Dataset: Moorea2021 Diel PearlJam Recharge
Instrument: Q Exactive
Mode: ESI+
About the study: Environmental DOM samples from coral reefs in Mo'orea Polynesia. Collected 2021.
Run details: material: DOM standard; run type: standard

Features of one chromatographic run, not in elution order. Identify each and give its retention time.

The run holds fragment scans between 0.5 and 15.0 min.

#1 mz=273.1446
231.1342=100 "C10H19N2O4+ (loss of C2H2O)"; 214.1075=35 "C10H16NO4+ (loss of C2H5NO)"; 213.1236=21 "C10H17N2O3+ (loss of C2H4O2)"; 88.0758=16 "C4H10NO+ (loss of C8H11NO4)"; 110.0602=11 "C6H8NO+ (loss of C6H13NO4)"; 182.0813=10 "C9H12NO3+ (loss of C3H9NO2)"; 256.1451=10; 186.1126=5 "C9H16NO3+ (loss of C3H5NO2)"; 140.0710=5 "C7H10NO2+ (loss of C5H11NO3)"; 86.0601=4 "C4H8NO+ (loss of C8H13NO4)"
Interpretation: Composition C12H21N2O5+; not identified further. Estimated probability 0.99. RT = 1.6 min

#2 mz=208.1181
99.0442=100 "C5H7O2+ (loss of C3H11NO3)"; 159.0654=18 "C7H11O4+ (loss of CH7NO)"; 208.1176=14 "C8H18NO5+ (precursor)"; 85.0286=14 "C4H5O2+ (loss of C4H13NO3)"; 113.0598=10 "C6H9O2+ (loss of C2H9NO3)"; 111.0441=8 "C6H7O2+ (loss of C2H11NO3)"; 173.0811=8 "C8H13O4+ (loss of H2O + NH3)"; 127.0391=7 "C6H7O3+ (loss of C2H11NO2)"; 141.0548=6 "C7H9O3+ (loss of CH9NO2)"; 81.0339=6 "C5H5O+ (loss of C3H13NO4)"
Interpretation: Composition C8H18NO5+; not identified further. Estimated probability 1.00. RT = 1.6 min

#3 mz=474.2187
75.0444=100 "C3H7O2+"; 85.0286=28 "C4H5O2+"; 129.0547=25 "C6H9O3+"; 293.1231=21 "C12H21O8+ (loss of C6H15NO5)"; 111.0442=18 "C6H7O2+"; 101.0598=13 "C5H9O2+"; 83.0494=13 "C5H7O+"; 147.0653=12 "C6H11O4+"; 183.0650=11 "C9H11O4+"; 239.0921=8 "C12H15O5+"
Interpretation: C18H36NO13+; most likely C18H32O13 as [M+NH4]+. No structure assigned. Estimated probability 1.00. RT = 1.1 min

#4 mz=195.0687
81.0337=100 "C5H5O+ (loss of C2H10O3S)"; 113.0598=47 "C6H9O2+ (loss of CH6O2S)"; 177.0581=43 "C7H13O3S+ (loss of H2O)"; 131.0704=39 "C6H11O3+ (loss of CH4OS)"; 145.0319=21 "C6H9O2S+ (loss of CH6O2)"; 163.0423=17 "C6H11O3S+ (loss of CH4O)"; 195.0691=8 "C7H15O4S+ (precursor)"; 89.0598=7 "C4H9O2+ (loss of C3H6O2S)"; 103.0391=7 "C4H7O3+ (loss of C3H8OS)"; 99.0442=5 "C5H7O2+ (loss of C2H8O2S)"
Interpretation: C7H15O4S+; most likely C7H14O4S as [M+H]+. No structure assigned. Estimated probability 0.90. RT = 1.3 min

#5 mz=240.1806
195.1229=100 "C8H19O5+ (loss of C2H7N)"; 89.0598=41 "C4H9O2+ (loss of C6H17NO3)"; 133.0860=26; 180.1383=26; 222.1487=21; 177.1125=6 "C8H17O4+ (loss of C2H9NO)"; 159.0650=5; 222.0767=5; 127.0392=5; 151.0971=4 "C6H15O4+ (loss of C4H11NO)"
Interpretation: C10H26NO5+; most likely C10H22O5 as [M+NH4]+. No structure assigned. Estimated probability 0.90. RT = 1.9 min.
Structure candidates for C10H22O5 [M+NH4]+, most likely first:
- 3,6,9,12-Tetraoxatetradecan-1-ol, CCOCCOCCOCCOCCO (0.43)
- none of these (0.57)

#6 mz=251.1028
251.1031=100 "C12H15N2O4+ (precursor)"; 233.0924=16 "C12H13N2O3+ (loss of H2O)"; 174.0763=9 "C7H12NO4+ (loss of C5H3N)"; 161.1075=8 "C10H13N2+ (loss of C2H2O4)"; 189.1024=6 "C11H13N2O+ (loss of CH2O3)"; 233.1280=5; 128.0706=3 "C6H10NO2+ (loss of C6H5NO2)"; 156.0654=3 "C7H10NO3+ (loss of C5H5NO)"; 132.0657=3 "C5H10NO3+ (loss of C7H5NO)"; 207.1125=3 "C11H15N2O2+ (loss of CO2)"
Interpretation: Composition C12H15N2O4+; not identified further. Estimated probability 0.99. RT = 1.7 min

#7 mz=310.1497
158.0814=100 "C7H12NO3+ (loss of C5H12O5)"; 218.1026=56 "C9H16NO5+ (loss of C3H8O3)"; 148.0969=36 "C6H14NO3+ (loss of C6H10O5)"; 310.1520=31 "C12H24NO8+ (precursor)"; 103.0391=22 "C4H7O3+"; 130.0864=19 "C6H12NO2+ (loss of C6H12O6)"; 144.0656=18 "C6H10NO3+ (loss of C6H14O5)"; 116.0708=8 "C5H10NO2+ (loss of C7H14O6)"; 98.0601=7 "C5H8NO+"; 213.1237=6
Interpretation: C12H24NO8+; most likely C12H23NO8 as [M+H]+. No structure assigned. Estimated probability 0.92. RT = 1.1 min.
Structure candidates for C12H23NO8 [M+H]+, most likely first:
- COC1OC(CC2(CO)NCC(O)C2O)C(O)C(O)C1O (0.07)
- COC1OC(CN2CC(O)C(O)C2CO)C(O)C(O)C1O (0.05)
- none of these (0.88)

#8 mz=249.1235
249.1245=100 "C13H17N2O3+ (precursor)"; 187.1231=22 "C12H15N2+ (loss of CH2O3)"; 231.1132=15 "C13H15N2O2+ (loss of H2O)"; 158.0965=6 "C11H12N+ (loss of C2H5NO3)"; 217.0648=5; 172.0998=5 "C11H12N2+•"; 202.0860=4 "C12H12NO2+ (loss of CH5NO)"; 177.1109=4; 213.1030=3 "C13H13N2O+ (loss of 2 H2O)"; 231.0759=3
Interpretation: Composition C13H17N2O3+; not identified further. Estimated probability 1.00. RT = 1.8 min

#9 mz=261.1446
125.0711=100 "C6H9N2O+ (loss of C5H12O4)"; 167.0817=35 "C8H11N2O2+ (loss of C3H10O3)"; 149.0711=20 "C8H9N2O+ (loss of C3H12O4)"; 219.1340=13 "C9H19N2O4+ (loss of C2H2O)"; 169.0971=10 "C8H13N2O2+ (loss of C3H8O3)"; 170.0813=10 "C8H12NO3+ (loss of C3H9NO2)"; 128.0707=10 "C6H10NO2+ (loss of C5H11NO3)"; 140.0707=9 "C7H10NO2+ (loss of C4H11NO3)"; 201.1236=7 "C9H17N2O3+ (loss of C2H4O2)"; 229.0686=5
Interpretation: C11H21N2O5+; most likely C11H20N2O5 as [M+H]+. No structure assigned. Estimated probability 0.91. RT = 1.3 min

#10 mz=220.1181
126.0550=100 "C6H8NO2+ (loss of C3H10O3)"; 84.0446=50 "C4H6NO+ (loss of C5H12O4)"; 132.1020=34 "C6H14NO2+ (loss of C3H4O3)"; 128.0707=32 "C6H10NO2+ (loss of C3H8O3)"; 170.0814=29 "C8H12NO3+ (loss of CH6O2)"; 88.0758=18 "C4H10NO+ (loss of C5H8O4)"; 188.0920=18 "C8H14NO4+ (loss of CH4O)"; 111.0441=15 "C6H7O2+ (loss of C3H11NO3)"; 138.0914=9 "C8H12NO+ (loss of CH6O4)"; 126.0913=8 "C7H12NO+ (loss of C2H6O4)"
Interpretation: C9H18NO5+; most likely C9H17NO5 as [M+H]+. No structure assigned. Estimated probability 0.94. RT = 1.4 min

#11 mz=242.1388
194.1177=100 "C11H16NO2+ (loss of CH4O2)"; 242.1393=64 "C12H20NO4+ (precursor)"; 133.1013=48 "C10H13+ (loss of C2H7NO4)"; 206.1178=43 "C12H16NO2+ (loss of 2 H2O)"; 224.1273=41; 91.0543=40 "C7H7+ (loss of C5H13NO4)"; 147.0807=33 "C10H11O+ (loss of C2H9NO3)"; 108.0809=25 "C7H10N+ (loss of C5H10O4)"; 105.0699=23 "C8H9+ (loss of C4H11NO4)"; 94.0652=19 "C6H8N+ (loss of C6H12O4)"
Interpretation: C12H20NO4+; most likely C12H19NO4 as [M+H]+. No structure assigned. Estimated probability 0.83. RT = 1.6 min

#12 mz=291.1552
193.0974=100 "C10H13N2O2+ (loss of C2H10O4)"; 179.0817=79 "C9H11N2O2+ (loss of C3H12O4)"; 169.0973=79 "C8H13N2O2+ (loss of C4H10O4)"; 249.1447=42 "C10H21N2O5+ (loss of C2H2O)"; 211.1080=41 "C10H15N2O3+ (loss of C2H8O3)"; 137.0710=27 "C7H9N2O+ (loss of C5H14O5)"; 181.0972=22 "C9H13N2O2+ (loss of C3H10O4)"; 88.0759=10 "C4H10NO+"; 151.0871=10 "C8H11N2O+ (loss of C4H12O5)"; 231.1341=6 "C10H19N2O4+ (loss of C2H4O2)"
Interpretation: C12H23N2O6+; most likely C12H22N2O6 as [M+H]+. No structure assigned. Estimated probability 0.96. RT = 1.2 min

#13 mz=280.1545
280.1549=100 "C15H22NO4+ (precursor)"; 162.0914=5 "C10H12NO+ (loss of C5H10O3)"; 83.0495=2 "C5H7O+ (loss of C10H15NO3)"; 262.1081=2; 180.1021=1 "C10H14NO2+ (loss of C5H8O2)"; 101.0597=1 "C5H9O2+ (loss of C10H13NO2)"; 262.1454=1; 248.1123=1; 234.1120=1 "C13H16NO3+ (loss of C2H6O)"; 111.0441=1 "C6H7O2+ (loss of C9H15NO2)"
Interpretation: Composition C15H22NO4+; not identified further. Estimated probability 0.98. RT = 1.3 min

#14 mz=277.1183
277.1189=100 "C14H17N2O4+ (precursor)"; 231.1130=12 "C13H15N2O2+ (loss of CH2O2)"; 259.1080=9 "C14H15N2O3+ (loss of H2O)"; 213.1024=8 "C13H13N2O+ (loss of CH2O2 + H2O)"; 215.1190=3; 233.1279=2 "C13H17N2O2+ (loss of CO2)"; 260.1281=1; 99.0442=1 "C5H7O2+ (loss of C9H10N2O2)"; 125.0601=1 "C7H9O2+ (loss of C7H8N2O2)"; 113.0595=1 "C6H9O2+ (loss of C8H8N2O2)"
Interpretation: Composition C14H17N2O4+; not identified further. Estimated probability 1.00. RT = 1.8 min

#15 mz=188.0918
128.0707=100 "C6H10NO2+ (loss of C2H4O2)"; 146.0813=80 "C6H12NO3+ (loss of C2H2O)"; 114.0551=41 "C5H8NO2+ (loss of C3H6O2)"; 156.0657=40 "C7H10NO3+ (loss of CH4O)"; 86.0602=16 "C4H8NO+ (loss of C4H6O3)"; 96.0445=13 "C5H6NO+ (loss of C3H8O3)"; 188.0920=12 "C8H14NO4+ (precursor)"; 111.0442=7 "C6H7O2+ (loss of C2H7NO2)"; 170.0814=5 "C8H12NO3+ (loss of H2O)"; 129.0547=4 "C6H9O3+ (loss of C2H5NO)"
Interpretation: Composition C8H14NO4+; not identified further. Estimated probability 1.00. RT = 1.5 min

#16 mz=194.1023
127.0390=100 "C6H7O3+ (loss of CH9NO2)"; 85.0286=48 "C4H5O2+ (loss of C3H11NO3)"; 99.0441=34 "C5H7O2+ (loss of C2H9NO3)"; 194.1028=29 "C7H16NO5+ (precursor)"; 145.0497=28 "C6H9O4+ (loss of CH7NO)"; 97.0285=17 "C5H5O2+ (loss of C2H11NO3)"; 159.0654=17 "C7H11O4+ (loss of H2O + NH3)"; 81.0337=15 "C5H5O+ (loss of C2H11NO4)"; 135.0441=12; 141.0546=9 "C7H9O3+ (loss of 2 H2O + NH3)"
Interpretation: C7H16NO5+; most likely C7H12O5 as [M+NH4]+. No structure assigned. Estimated probability 0.98. RT = 1.0 min

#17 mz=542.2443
174.1126=100 "C8H16NO3+"; 124.0759=22 "C7H10NO+"; 83.0494=17 "C5H7O+"; 110.0602=11 "C6H8NO+"; 352.1969=8 "C15H30NO8+ (loss of C7H10O6)"; 160.0973=6 "C7H14NO3+"; 142.0863=5 "C7H12NO2+"; 542.2405=5 "C22H40NO14+ (precursor)"; 111.0439=4 "C6H7O2+"; 88.0758=4 "C4H10NO+"
Interpretation: Composition C22H40NO14+; not identified further. Estimated probability 0.97. RT = 1.1 min

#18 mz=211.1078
152.0707=100 "C8H10NO2+ (loss of C2H5NO)"; 211.1080=39 "C10H15N2O3+ (precursor)"; 149.0598=9 "C9H9O2+ (loss of CH6N2O)"; 140.0708=7 "C7H10NO2+ (loss of C3H5NO)"; 169.0976=5 "C8H13N2O2+ (loss of C2H2O)"; 105.0335=5 "C7H5O+ (loss of C3H10N2O2)"; 88.0395=5 "C3H6NO2+ (loss of C7H9NO)"; 151.0867=4 "C8H11N2O+ (loss of C2H4O2)"; 110.0600=4 "C6H8NO+ (loss of C4H7NO2)"; 193.0973=4 "C10H13N2O2+ (loss of H2O)"
Interpretation: C10H15N2O3+; most likely C10H14N2O3 as [M+H]+. No structure assigned. Estimated probability 0.87. RT = 1.5 min

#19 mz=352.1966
192.1232=100 "C8H18NO4+ (loss of C7H12O4)"; 174.1127=62 "C8H16NO3+ (loss of C7H14O5)"; 88.0759=20 "C4H10NO+"; 132.1020=18 "C6H14NO2+"; 102.0552=9 "C4H8NO2+"; 99.0442=9 "C5H7O2+"; 85.0650=8 "C5H9O+"; 115.0754=6 "C6H11O2+"; 335.1241=5; 85.0286=5 "C4H5O2+"
Interpretation: Composition C15H30NO8+; not identified further. Estimated probability 0.99. RT = 1.9 min

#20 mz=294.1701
294.1709=100 "C16H24NO4+ (precursor)"; 162.0913=3 "C10H12NO+ (loss of C6H12O3)"; 276.1266=3; 276.1618=3; 124.0758=2 "C7H10NO+ (loss of C9H14O3)"; 277.1194=2; 234.1128=2 "C13H16NO3+ (loss of C3H8O)"; 276.0880=1; 127.0867=1; 248.1292=1 "C14H18NO3+ (loss of C2H6O)"
Interpretation: Composition C16H24NO4+; not identified further. Estimated probability 0.94. RT = 1.8 min

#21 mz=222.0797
158.0814=100 "C7H12NO3+ (loss of CH4OS)"; 98.0602=12 "C5H8NO+ (loss of C3H8O3S)"; 88.0395=10 "C3H6NO2+ (loss of C5H10O2S)"; 222.0802=5 "C8H16NO4S+ (precursor)"; 126.0551=4 "C6H8NO2+ (loss of C2H8O2S)"; 180.0690=3; 204.1012=2; 116.0707=2; 143.0733=2
Interpretation: C8H16NO4S+; most likely C8H15NO4S as [M+H]+. No structure assigned. Estimated probability 0.98. RT = 1.2 min

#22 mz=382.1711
186.0762=100 "C8H12NO4+ (loss of C7H16O6)"; 126.0551=98 "C6H8NO2+"; 138.0551=95 "C7H8NO2+"; 144.0656=92 "C6H10NO3+"; 204.0868=88 "C8H14NO5+ (loss of C7H14O5)"; 168.0658=29 "C8H10NO3+"; 84.0446=24 "C4H6NO+"; 98.0602=21 "C5H8NO+"; 96.0444=15 "C5H6NO+"; 332.1356=12
Interpretation: C15H28NO10+; most likely C15H27NO10 as [M+H]+. No structure assigned. Estimated probability 0.98. RT = 1.3 min

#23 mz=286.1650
286.1650=100 "C14H24NO5+ (precursor)"; 226.1439=64 "C12H20NO3+ (loss of C2H4O2)"; 212.1283=22 "C11H18NO3+ (loss of C3H6O2)"; 177.0547=5; 226.1207=4; 112.0757=4 "C6H10NO+ (loss of C8H14O4)"; 268.1558=3; 240.1955=3; 269.1131=3; 116.0707=3 "C5H10NO2+ (loss of C9H14O3)"
Interpretation: Composition C14H24NO5+; not identified further. Estimated probability 0.99. RT = 1.4 min

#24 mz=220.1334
220.1329=100 "C13H18NO2+ (precursor)"; 126.0550=15 "C6H8NO2+ (loss of C7H10)"; 138.0914=8 "C8H12NO+ (loss of C5H6O)"; 84.0446=8 "C4H6NO+ (loss of C9H12O)"; 170.0814=7; 128.0706=7 "C6H10NO2+ (loss of C7H8)"; 132.1020=7 "C6H14NO2+ (loss of C7H4)"; 111.0440=5 "C6H7O2+ (loss of C7H11N)"; 202.1228=5 "C13H16NO+ (loss of H2O)"; 120.0576=4 "C8H8O+•"
Interpretation: Composition C13H18NO2+; not identified further. Estimated probability 0.98. RT = 1.4 min

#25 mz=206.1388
118.0863=100 "C5H12NO2+ (loss of C4H8O2)"; 206.1379=20 "C9H20NO4+ (precursor)"; 99.0442=13 "C5H7O2+ (loss of C4H13NO2)"; 156.0657=3; 188.1066=2; 174.0764=2; 114.0550=2
Interpretation: Composition C9H20NO4+; not identified further. Estimated probability 0.99. RT = 1.0 min

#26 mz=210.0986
210.0986=100 "C8H12N5O2+ (precursor)"; 195.0752=15 "C7H9N5O2+•"; 85.0286=10 "C4H5O2+ (loss of C4H7N5)"; 126.0663=3 "C5H8N3O+ (loss of C3H4N2O)"; 154.0612=2 "C6H8N3O2+ (loss of C2H4N2)"; 87.0442=2 "C4H7O2+ (loss of C4H5N5)"; 192.1011=1; 101.0598=1 "C5H9O2+ (loss of C3H3N5)"; 83.0493=1 "C5H7O+ (loss of C3H5N5O)"; 143.0342=1
Interpretation: C8H12N5O2+; most likely C8H11N5O2 as [M+H]+. No structure assigned. Estimated probability 0.91. RT = 1.7 min

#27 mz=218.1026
126.0550=100 "C6H8NO2+ (loss of C3H8O3)"; 138.0550=60 "C7H8NO2+ (loss of C2H8O3)"; 168.0657=49 "C8H10NO3+ (loss of CH6O2)"; 84.0446=47 "C4H6NO+ (loss of C5H10O4)"; 97.0286=24 "C5H5O2+ (loss of C4H11NO3)"; 140.0708=22 "C7H10NO2+ (loss of C2H6O3)"; 98.0601=20 "C5H8NO+ (loss of C4H8O4)"; 144.0658=16 "C6H10NO3+ (loss of C3H6O2)"; 186.0762=16 "C8H12NO4+ (loss of CH4O)"; 127.0391=15 "C6H7O3+ (loss of C3H9NO2)"
Interpretation: Composition C9H16NO5+; not identified further. Estimated probability 1.00. RT = 1.3 min

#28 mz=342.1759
75.0444=100 "C3H7O2+"; 97.0285=73 "C5H5O2+"; 85.0285=33 "C4H5O2+"; 129.0548=25 "C6H9O3+"; 143.0341=25 "C6H7O4+ (loss of C7H21NO5)"; 147.0654=23 "C6H11O4+ (loss of C7H17NO5)"; 87.0442=23 "C4H7O2+"; 101.0598=20 "C5H9O2+"; 161.0445=20 "C6H9O5+ (loss of C7H19NO4)"; 111.0442=16 "C6H7O2+"
Interpretation: C13H28NO9+; most likely C13H24O9 as [M+NH4]+. No structure assigned. Class: Organooxygen compounds. Estimated probability 0.92. RT = 1.4 min

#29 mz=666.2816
97.0286=100 "C5H5O2+"; 159.0655=84 "C7H11O4+"; 87.0443=77 "C4H7O2+"; 99.0442=70 "C5H7O2+"; 211.0602=48 "C10H11O5+"; 115.0390=45 "C5H7O3+"; 145.0497=44 "C6H9O4+"; 85.0286=39 "C4H5O2+"; 127.0391=36 "C6H7O3+"; 309.1182=34 "C12H21O9+"
Interpretation: C25H48NO19+; most likely C25H44O19 as [M+NH4]+. No structure assigned. Estimated probability 0.98. RT = 1.4 min

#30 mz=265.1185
265.1190=100 "C13H17N2O4+ (precursor)"; 247.1080=26 "C13H15N2O3+ (loss of H2O)"; 188.0919=5 "C8H14NO4+ (loss of C5H3N)"; 126.0552=3 "C6H8NO2+ (loss of C7H9NO2)"; 170.0813=3 "C8H12NO3+ (loss of C5H5NO)"; 221.1292=2 "C12H17N2O2+ (loss of CO2)"; 204.1021=2 "C12H14NO2+ (loss of CH3NO2)"; 85.0287=2 "C4H5O2+ (loss of C9H12N2O2)"; 111.0440=2 "C6H7O2+ (loss of C7H10N2O2)"; 128.0708=2 "C6H10NO2+ (loss of C7H7NO2)"
Interpretation: Composition C13H17N2O4+; not identified further. Estimated probability 0.99. RT = 1.3 min

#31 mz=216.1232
123.0806=100 "C8H11O+ (loss of C2H7NO3)"; 216.1228=81 "C10H18NO4+ (precursor)"; 102.0551=79 "C4H8NO2+ (loss of C6H10O2)"; 141.0912=67 "C8H13O2+ (loss of C2H5NO2)"; 198.1123=49 "C10H16NO3+ (loss of H2O)"; 99.0442=44 "C5H7O2+ (loss of C5H11NO2)"; 140.1072=35 "C8H14NO+ (loss of C2H4O3)"; 156.1021=29 "C8H14NO2+ (loss of C2H4O2)"; 95.0856=24 "C7H11+ (loss of C3H7NO4)"; 81.0702=23 "C6H9+ (loss of C4H9NO4)"
Interpretation: C10H18NO4+; most likely C10H17NO4 as [M+H]+. No structure assigned. Estimated probability 0.89. RT = 1.5 min

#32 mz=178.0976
178.0979=100 "C9H12N3O+ (precursor)"; 136.0758=50 "C8H10NO+ (loss of CH2N2)"; 161.0706=7 "C9H9N2O+ (loss of NH3)"; 160.0760=5; 119.0493=5 "C8H7O+ (loss of CH5N3)"; 99.0441=5; 101.0599=4; 85.0286=3; 91.0542=3 "C7H7+ (loss of C2H5N3O)"; 87.0442=2
Interpretation: Composition C9H12N3O+; not identified further. Estimated probability 0.99. RT = 1.2 min

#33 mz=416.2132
159.0653=100 "C7H11O4+"; 141.0547=83 "C7H9O3+"; 81.0337=74 "C5H5O+"; 191.0918=64 "C8H15O5+"; 113.0598=61 "C6H9O2+"; 99.0441=61 "C5H7O2+"; 87.0443=50 "C4H7O2+"; 127.0391=47 "C6H7O3+"; 209.1017=38 "C8H17O6+"; 85.0286=37 "C4H5O2+"
Interpretation: C16H34NO11+; most likely C16H30O11 as [M+NH4]+. No structure assigned. Estimated probability 0.98. RT = 1.5 min

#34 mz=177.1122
89.0598=100 "C4H9O2+ (loss of C4H8O2)"; 128.9508=29; 177.1129=20 "C8H17O4+ (precursor)"; 146.9615=13; 135.9454=9; 149.0234=8; 133.0860=7 "C6H13O3+ (loss of C2H4O)"; 85.0287=5 "C4H5O2+ (loss of C4H12O2)"; 88.9685=5; 87.0442=5 "C4H7O2+ (loss of C4H10O2)"
Interpretation: Composition C8H17O4+; not identified further. Estimated probability 0.98. RT = 1.8 min

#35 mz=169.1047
169.1049=100 "C10H17S+ (precursor)"; 101.0420=49 "C5H9S+ (loss of C5H8)"; 87.0264=21 "C4H7S+ (loss of C6H10)"; 127.0579=15 "C7H11S+ (loss of C3H6)"; 137.0345=6; 81.0701=5 "C6H9+ (loss of C4H8S)"; 109.0649=4; 113.0420=4 "C6H9S+ (loss of C4H8)"; 93.0700=4 "C7H9+ (loss of C3H8S)"; 135.1170=4 "C10H15+ (loss of H2S)"
Interpretation: Composition C10H17S+; not identified further. Estimated probability 1.00. RT = 1.3 min
